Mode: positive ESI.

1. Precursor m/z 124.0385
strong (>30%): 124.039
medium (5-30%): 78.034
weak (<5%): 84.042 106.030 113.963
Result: Likely formula C6H5NO2 ([M+H]+, ion C6H6NO2+). Observed at 10.1 min.
Chance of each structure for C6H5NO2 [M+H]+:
Picolinic acid, O=C(O)c1ccccn1 0.48
something else 0.52
Assigned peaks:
m/z 124.039 precursor
m/z 106.030 C6H4NO+ (loss of H2O)
m/z 78.034 C5H4N+ (loss of CH2O2)

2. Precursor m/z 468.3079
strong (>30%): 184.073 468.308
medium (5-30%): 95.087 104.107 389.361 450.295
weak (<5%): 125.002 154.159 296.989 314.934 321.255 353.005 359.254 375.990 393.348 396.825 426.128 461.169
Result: Level 3: LPC 14:0 | C22H46NO7P | [M+H]+. The spectrum gives chain length, not branching or attachment site. Observed at 7.7 min.
Assigned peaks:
m/z 468.308 precursor
m/z 450.295 C22H45NO6P+ (loss of H2O)
m/z 321.255 C17H38O3P+ (loss of C5H9NO4)
m/z 184.073 C5H15NO4P+
m/z 154.159 C10H20N+
m/z 104.107 C5H14NO+

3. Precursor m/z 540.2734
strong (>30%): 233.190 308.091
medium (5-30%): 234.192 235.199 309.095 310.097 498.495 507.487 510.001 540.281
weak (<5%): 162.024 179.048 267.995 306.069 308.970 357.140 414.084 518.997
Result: Likely formula C26H41N3O7S ([M+H]+, ion C26H42N3O7S+). Observed at 6.3 min.
Assigned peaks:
m/z 308.091 C10H18N3O6S+
m/z 306.069 C13H12N3O6+
m/z 233.190 C16H25O+

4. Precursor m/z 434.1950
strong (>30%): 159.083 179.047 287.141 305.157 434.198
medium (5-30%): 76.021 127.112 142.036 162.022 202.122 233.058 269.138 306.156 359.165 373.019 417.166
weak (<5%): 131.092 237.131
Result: Likely formula C18H31N3O7S ([M+H]+, ion C18H32N3O7S+). Observed at 4.8 min.
Chance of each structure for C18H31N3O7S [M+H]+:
CCCCCC(=O)CCSCC(NC(=O)CCC(N)C(=O)O)C(=O)NCC(=O)O (in silico) 0.19
something else 0.81
Assigned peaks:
m/z 434.198 precursor
m/z 417.166 C18H29N2O7S+ (loss of NH3)
m/z 359.165 C16H27N2O5S+ (loss of C2H5NO2)
m/z 306.156 C13H24NO7+ (loss of C5H8N2S)
m/z 269.138 C14H21O5+ (loss of C4H11N3O2S)
m/z 202.122 C13H16NO+
m/z 162.022 C5H8NO3S+
m/z 159.083 C8H15OS+
m/z 127.112 C8H15O+
m/z 76.021 C2H6NS+

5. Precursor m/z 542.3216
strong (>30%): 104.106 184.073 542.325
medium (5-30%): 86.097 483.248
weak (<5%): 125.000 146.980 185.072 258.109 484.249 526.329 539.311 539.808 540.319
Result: The ion is C26H50NNaO7P+. Observed at 8.2 min.
Assigned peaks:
m/z 483.248 C23H41NaO7P+ (loss of C3H9N)
m/z 104.106 C5H14NO+
m/z 86.097 C5H12N+

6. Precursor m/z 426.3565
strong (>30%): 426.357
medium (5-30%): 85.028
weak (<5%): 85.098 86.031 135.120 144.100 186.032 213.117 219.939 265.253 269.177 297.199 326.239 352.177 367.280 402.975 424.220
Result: acylcarnitine; CAR 18:1; C25H47NO4; [M+H]+. Observed at 9.0 min.
Assigned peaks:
m/z 426.357 precursor
m/z 265.253 C18H33O+ (loss of C7H15NO3)
m/z 85.028 C4H5O2+

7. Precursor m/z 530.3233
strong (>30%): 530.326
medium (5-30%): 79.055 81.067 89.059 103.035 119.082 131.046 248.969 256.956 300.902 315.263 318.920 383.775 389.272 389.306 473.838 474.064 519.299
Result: Level 3: LPE 22:4 | C27H48NO7P | [M+H]+. Observed at 8.8 min.
Assigned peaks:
m/z 530.326 precursor
m/z 389.306 C25H41O3+ (loss of C2H8NO4P)
m/z 79.055 C6H7+

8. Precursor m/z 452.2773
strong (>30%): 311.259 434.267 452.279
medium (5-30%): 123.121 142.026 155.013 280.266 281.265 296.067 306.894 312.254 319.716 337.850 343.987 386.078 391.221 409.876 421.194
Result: The ion is C21H43NO7P+. Observed at 7.9 min.
Assigned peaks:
m/z 452.279 precursor
m/z 434.267 C21H41NO6P+ (loss of H2O)
m/z 391.221 C19H36O6P+ (loss of C2H7NO)
m/z 312.254 C18H34NO3+ (loss of C3H9O4P)
m/z 311.259 C19H35O3+ (loss of C2H8NO4P)
m/z 142.026 C2H9NO4P+

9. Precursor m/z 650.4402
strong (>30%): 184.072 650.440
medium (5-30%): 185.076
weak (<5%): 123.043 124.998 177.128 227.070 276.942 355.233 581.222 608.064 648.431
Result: The ion is C33H65NO9P+. Likely class: Glycerophospholipids. Observed at 9.7 min.
Assigned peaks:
m/z 650.440 precursor
m/z 184.072 C5H15NO4P+

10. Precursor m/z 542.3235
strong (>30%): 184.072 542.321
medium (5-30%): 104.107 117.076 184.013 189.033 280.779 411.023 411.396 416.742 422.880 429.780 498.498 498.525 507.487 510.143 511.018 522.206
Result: [M+H]+ of LPC 20:5, C28H48NO7P (rule-based lipid annotation). Observed at 7.9 min.
Assigned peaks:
m/z 542.321 precursor
m/z 184.072 C5H15NO4P+
m/z 104.107 C5H14NO+

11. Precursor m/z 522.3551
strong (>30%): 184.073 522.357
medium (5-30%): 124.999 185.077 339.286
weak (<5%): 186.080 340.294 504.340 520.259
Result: The ion is C26H53NO7P+. Likely class: Glycerophospholipids. Observed at 8.5 min.
Assigned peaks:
m/z 522.357 precursor
m/z 184.073 C5H15NO4P+
m/z 124.999 C2H6O4P+

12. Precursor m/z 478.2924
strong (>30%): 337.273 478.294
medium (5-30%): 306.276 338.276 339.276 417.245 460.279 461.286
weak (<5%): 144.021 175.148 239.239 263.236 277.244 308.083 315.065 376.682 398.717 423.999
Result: Lipid: LPE 18:2 (C23H44NO7P, [M+H]+). Observed at 8.2 min.
Assigned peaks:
m/z 478.294 precursor
m/z 460.279 C23H43NO6P+ (loss of H2O)
m/z 337.273 C21H37O3+ (loss of C2H8NO4P)
m/z 306.276 C20H36NO+ (loss of C3H9O6P)
m/z 263.236 C18H31O+
m/z 175.148 C13H19+

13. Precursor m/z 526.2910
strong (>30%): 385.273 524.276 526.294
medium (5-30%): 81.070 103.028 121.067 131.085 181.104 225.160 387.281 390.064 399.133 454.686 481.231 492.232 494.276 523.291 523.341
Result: [M+H]+ of LPE 22:6, C27H44NO7P (rule-based lipid annotation). Observed at 8.2 min.
Assigned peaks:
m/z 526.294 precursor
m/z 481.231 C25H38O7P+ (loss of C2H7N)
m/z 385.273 C25H37O3+ (loss of C2H8NO4P)
m/z 225.160 C10H26O3P+
m/z 131.085 C10H11+
m/z 81.070 C6H9+

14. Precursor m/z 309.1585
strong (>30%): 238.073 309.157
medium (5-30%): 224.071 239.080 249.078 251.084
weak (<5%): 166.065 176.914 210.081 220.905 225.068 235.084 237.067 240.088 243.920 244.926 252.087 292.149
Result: Likely formula C19H20N2O2 ([M+H]+, ion C19H21N2O2+). Observed at 9.0 min.
Chance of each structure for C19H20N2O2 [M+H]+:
1-amino-4-(pentylamino)anthracene-9,10-dione, CCCCCNc1ccc(N)c2c1C(=O)c1ccccc1C2=O 0.07
CC(C)CCNc1ccc(N)c2c1C(=O)c1ccccc1C2=O (in silico) 0.05
something else 0.88
Assigned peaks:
m/z 309.157 precursor
m/z 239.080 C14H11N2O2+ (loss of C5H10)
m/z 237.067 C14H9N2O2+ (loss of C5H12)
m/z 224.071 C14H10NO2+ (loss of C5H11N)
m/z 166.065 C12H8N+ (loss of C7H13NO2)

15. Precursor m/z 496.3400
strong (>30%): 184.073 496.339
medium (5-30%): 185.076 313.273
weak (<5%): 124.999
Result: The ion is C24H51NO7P+. Likely class: Glycerophospholipids. Observed at 8.3 min.
Assigned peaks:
m/z 496.339 precursor
m/z 313.273 C19H37O3+ (loss of C5H14NO4P)
m/z 184.073 C5H15NO4P+
m/z 124.999 C2H6O4P+

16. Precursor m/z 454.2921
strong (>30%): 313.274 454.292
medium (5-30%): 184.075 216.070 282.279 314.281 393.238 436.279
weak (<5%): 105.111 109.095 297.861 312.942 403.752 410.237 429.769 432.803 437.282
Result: The ion is C21H45NO7P+. Observed at 8.5 min.
Assigned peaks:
m/z 454.292 precursor
m/z 436.279 C21H43NO6P+ (loss of H2O)
m/z 393.238 C19H38O6P+ (loss of C2H7NO)
m/z 313.274 C19H37O3+ (loss of C2H8NO4P)
m/z 282.279 C18H36NO+ (loss of C3H9O6P)
m/z 184.075 C12H10NO+

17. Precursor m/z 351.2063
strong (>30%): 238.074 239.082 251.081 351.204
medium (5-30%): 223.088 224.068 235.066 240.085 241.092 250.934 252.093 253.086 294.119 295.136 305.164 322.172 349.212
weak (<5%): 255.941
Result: Likely formula C22H26N2O2 ([M+H]+, ion C22H27N2O2+). Observed at 10.2 min.
Chance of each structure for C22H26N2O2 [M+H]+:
1-amino-4-(octylamino)anthracene-9,10-dione, CCCCCCCCNc1ccc(N)c2c1C(=O)c1ccccc1C2=O 0.06
1,4-Bis(butylamino)anthracene-9,10-dione, CCCCNc1ccc(NCCCC)c2c1C(=O)c1ccccc1C2=O 0.04
1,5-bis(butylamino)anthracene-9,10-dione, CCCCNc1cccc2c1C(=O)c1cccc(NCCCC)c1C2=O 0.04
something else 0.86
Assigned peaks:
m/z 351.204 precursor
m/z 305.164 C20H21N2O+ (loss of C2H6O)
m/z 251.081 C15H11N2O2+ (loss of C7H16)
m/z 239.082 C14H11N2O2+ (loss of C8H16)
m/z 223.088 C14H11N2O+ (loss of C8H16O)

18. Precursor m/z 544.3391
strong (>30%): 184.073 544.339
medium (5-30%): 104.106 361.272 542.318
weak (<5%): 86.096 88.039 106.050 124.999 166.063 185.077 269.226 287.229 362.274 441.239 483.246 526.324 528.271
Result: [M+H]+ of LPC 20:4, C28H50NO7P (rule-based lipid annotation). Double-bond position and branching are not determined. Observed at 8.3 min.
Assigned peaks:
m/z 544.339 precursor
m/z 361.272 C23H37O3+ (loss of C5H14NO4P)
m/z 269.226 C20H29+
m/z 184.073 C5H15NO4P+
m/z 124.999 C2H6O4P+
m/z 106.050 C3H8NO3+
m/z 104.106 C5H14NO+
m/z 88.039 C3H6NO2+
m/z 86.096 C5H12N+

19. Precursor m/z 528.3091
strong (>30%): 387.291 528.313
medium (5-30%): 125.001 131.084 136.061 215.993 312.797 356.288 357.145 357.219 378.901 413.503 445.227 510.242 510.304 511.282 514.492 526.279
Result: Lipid: LPE 22:5 (C27H46NO7P, [M+H]+). Observed at 8.4 min.
Assigned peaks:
m/z 528.313 precursor
m/z 511.282 C27H44O7P+ (loss of NH3)
m/z 387.291 C25H39O3+ (loss of C2H8NO4P)
m/z 357.219 C19H34O4P+ (loss of C8H13NO3)
m/z 357.145 C17H26O6P+ (loss of C10H21NO)
m/z 136.061 C4H10NO4+

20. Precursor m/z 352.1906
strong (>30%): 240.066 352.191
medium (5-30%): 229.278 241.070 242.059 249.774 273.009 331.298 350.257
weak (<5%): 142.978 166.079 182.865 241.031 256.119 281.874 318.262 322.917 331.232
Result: The ion is C22H26NO3+. Observed at 10.7 min.
Assigned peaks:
m/z 352.191 precursor
m/z 240.066 C14H10NO3+ (loss of C8H16)

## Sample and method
MS platform: maXis
Study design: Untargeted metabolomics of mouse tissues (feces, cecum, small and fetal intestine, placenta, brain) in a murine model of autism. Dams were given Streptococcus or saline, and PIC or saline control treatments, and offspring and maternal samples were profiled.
Sample: run type: pooled QC
Project: CalTech murine model autism study
Keywords: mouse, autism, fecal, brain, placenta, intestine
